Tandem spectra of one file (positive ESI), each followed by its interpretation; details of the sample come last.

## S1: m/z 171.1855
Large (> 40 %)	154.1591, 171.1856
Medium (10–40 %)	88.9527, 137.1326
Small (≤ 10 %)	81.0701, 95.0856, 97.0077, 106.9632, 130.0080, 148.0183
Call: C10H23N2+; most likely C10H22N2 as [M+H]+. No structure assigned. (p = 0.98). Elutes at 0.6 min.
Candidates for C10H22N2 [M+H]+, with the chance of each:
  Isophorondiamine, CC1(C)CC(N)CC(C)(CN)C1, p=0.41
  none of these, p=0.59

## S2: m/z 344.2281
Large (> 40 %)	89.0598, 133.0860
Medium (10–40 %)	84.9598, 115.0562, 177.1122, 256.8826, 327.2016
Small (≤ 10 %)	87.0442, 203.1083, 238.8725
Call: C14H30O8, seen as [M+NH4]+; assigned to heptaethylene glycol, OCCOCCOCCOCCOCCOCCOCCO. (p = 0.93). Elutes at 0.6 min.
Candidates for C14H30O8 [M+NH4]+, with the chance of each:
  heptaethylene glycol, OCCOCCOCCOCCOCCOCCOCCO, p=0.93
  none of these, p=0.07

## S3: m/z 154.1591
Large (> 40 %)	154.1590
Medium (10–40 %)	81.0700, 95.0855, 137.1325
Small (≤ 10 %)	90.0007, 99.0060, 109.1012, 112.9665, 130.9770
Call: Ion formula C10H20N+; adduct and structure open. (p = 1.00). Elutes at 0.5 min.

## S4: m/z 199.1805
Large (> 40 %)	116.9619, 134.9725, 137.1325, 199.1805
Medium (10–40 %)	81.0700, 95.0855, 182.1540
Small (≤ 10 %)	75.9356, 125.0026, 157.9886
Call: C11H23N2O+; most likely C11H22N2O as [M+H]+. No structure assigned. (p = 0.91). Elutes at 0.6 min.
Candidates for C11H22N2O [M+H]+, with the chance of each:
  N-[(5-amino-1,3,3-trimethylcyclohexyl)methyl]formamide, CC1(C)CC(N)CC(C)(CNC=O)C1, p=0.08
  N-[3-(aminomethyl)-3,5,5-trimethylcyclohexyl]formamide, CC1(C)CC(NC=O)CC(C)(CN)C1, p=0.05
  none of these, p=0.87

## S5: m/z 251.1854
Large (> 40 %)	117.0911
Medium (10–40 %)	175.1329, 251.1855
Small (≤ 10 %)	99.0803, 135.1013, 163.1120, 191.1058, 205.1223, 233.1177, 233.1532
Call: C12H27O5+; most likely C12H26O5 as [M+H]+. No structure assigned. (p = 0.96). Elutes at 0.8 min.
Candidates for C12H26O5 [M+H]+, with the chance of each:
  CC(O)COCC(C)OC(C)COCC(C)O, p=0.29
  Tetrapropylene glycol, CC(O)COC(C)COC(C)COC(C)CO, p=0.18
  CC(O)COC(C)COCC(C)OCC(C)O, p=0.17
  1-[2-[2-(2-hydroxypropoxy)propoxy]propoxy]propan-2-ol, CC(O)COCC(C)OCC(C)OCC(C)O, p=0.09
  3-[3-[3-(3-hydroxypropoxy)propoxy]propoxy]propan-1-ol, OCCCOCCCOCCCOCCCO, p=0.09
  none of these, p=0.18

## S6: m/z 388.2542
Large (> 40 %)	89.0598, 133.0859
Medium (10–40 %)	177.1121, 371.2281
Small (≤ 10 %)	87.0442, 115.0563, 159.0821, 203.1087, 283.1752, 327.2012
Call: C16H34O9, seen as [M+NH4]+; assigned to Octaethylene glycol, OCCOCCOCCOCCOCCOCCOCCOCCO. (p = 0.90). Elutes at 0.6 min.
Candidates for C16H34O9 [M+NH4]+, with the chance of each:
  Octaethylene glycol, OCCOCCOCCOCCOCCOCCOCCOCCO, p=0.90
  none of these, p=0.10

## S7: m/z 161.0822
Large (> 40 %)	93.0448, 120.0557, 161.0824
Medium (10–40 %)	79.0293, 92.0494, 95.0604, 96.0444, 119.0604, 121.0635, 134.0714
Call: Ion formula C8H9N4+; adduct and structure open. (p = 1.00). Elutes at 0.1 min.

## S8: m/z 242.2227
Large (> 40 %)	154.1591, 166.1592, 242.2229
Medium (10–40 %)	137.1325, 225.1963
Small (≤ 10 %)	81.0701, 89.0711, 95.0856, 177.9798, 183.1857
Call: C13H28N3O+; most likely C13H27N3O as [M+H]+. No structure assigned. (p = 0.99). Elutes at 0.5 min.

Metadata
Acquired on: Q Exactive
Sample: run type: blank; method: C18 reverse phase, Q Exactive, positive ESI
Project: Lab ETNP 2017 and 2018
